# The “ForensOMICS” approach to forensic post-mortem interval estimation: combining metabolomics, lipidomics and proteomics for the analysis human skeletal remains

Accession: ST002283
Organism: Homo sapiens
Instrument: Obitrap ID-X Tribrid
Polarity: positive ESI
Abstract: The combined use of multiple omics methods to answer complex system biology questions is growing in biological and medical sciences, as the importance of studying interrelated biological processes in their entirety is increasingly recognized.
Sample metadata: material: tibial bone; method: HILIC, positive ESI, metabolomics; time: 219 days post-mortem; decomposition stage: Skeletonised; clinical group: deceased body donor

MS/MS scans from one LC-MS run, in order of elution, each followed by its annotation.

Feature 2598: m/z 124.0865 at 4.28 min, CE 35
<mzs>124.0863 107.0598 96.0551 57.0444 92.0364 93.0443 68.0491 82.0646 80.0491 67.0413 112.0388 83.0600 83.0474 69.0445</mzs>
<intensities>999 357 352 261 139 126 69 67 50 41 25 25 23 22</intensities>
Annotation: Composition C6H10N3+; not identified further.
Fragment ions: 57.0444 C2H5N2+; 68.0491 C4H6N+; 69.0445 C3H5N2+; 80.0491 C5H6N+; 82.0646 C5H8N+; 83.0600 C4H7N2+; 92.0364 C5H4N2+•; 93.0443 C5H5N2+; 96.0551 C4H6N3+; 107.0598 C6H7N2+; 124.0863 C6H10N3+ (precursor)

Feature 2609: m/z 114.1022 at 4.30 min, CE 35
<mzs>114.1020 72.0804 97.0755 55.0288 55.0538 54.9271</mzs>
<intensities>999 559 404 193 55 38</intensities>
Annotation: C5H12N3+; most likely C5H11N3 as [M+H]+. No structure assigned.
Fragment ions: 55.0288 C2H3N2+; 55.0538 C4H7+; 72.0804 C4H10N+; 97.0755 C5H9N2+; 114.1020 C5H12N3+ (precursor)
Possible structures for C5H11N3 [M+H]+ (probability): 2-but-3-enylguanidine, C=CCCN=C(N)N 5%; pyrrolidine-1-carboximidamide, N=C(N)N1CCCC1 5%; 4,5,6,7-tetrahydro-1H-1,3-diazepin-2-amine, NC1=NCCCCN1 3%; other 87%

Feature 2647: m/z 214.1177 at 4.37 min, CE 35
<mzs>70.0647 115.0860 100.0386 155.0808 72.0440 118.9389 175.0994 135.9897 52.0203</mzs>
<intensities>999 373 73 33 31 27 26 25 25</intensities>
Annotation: C9H16N3O3+; most likely C9H15N3O3 as [M+H]+. No structure assigned. Class: Carboxylic acids and derivatives.
Fragment ions: 70.0647 C4H8N+; 100.0386 C4H6NO2+; 115.0860 C5H11N2O+
Possible structures for C9H15N3O3 [M+H]+ (probability): 1-(2-acetamidoacetyl)pyrrolidine-2-carboxamide, CC(=O)NCC(=O)N1CCCC1C(N)=O 46%; other 54%

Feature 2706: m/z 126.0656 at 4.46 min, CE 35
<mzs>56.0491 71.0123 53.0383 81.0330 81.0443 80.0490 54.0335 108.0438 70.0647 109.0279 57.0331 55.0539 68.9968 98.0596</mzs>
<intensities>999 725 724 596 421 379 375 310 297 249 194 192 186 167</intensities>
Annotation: C5H8N3O+; most likely C5H7N3O as [M+H]+. No structure assigned.
Fragment ions: 53.0383 C4H5+; 54.0335 C3H4N+; 55.0539 C4H7+; 56.0491 C3H6N+; 57.0331 C3H5O+; 70.0647 C4H8N+; 81.0443 C4H5N2+

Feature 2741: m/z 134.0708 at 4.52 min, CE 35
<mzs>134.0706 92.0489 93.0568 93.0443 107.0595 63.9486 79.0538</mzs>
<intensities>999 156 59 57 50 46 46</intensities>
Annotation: Composition C7H8N3+; not identified further.
Fragment ions: 79.0538 C6H7+; 92.0489 C6H6N+; 93.0443 C5H5N2+; 93.0568 C6H7N+•; 107.0595 C6H7N2+; 134.0706 C7H8N3+ (precursor)
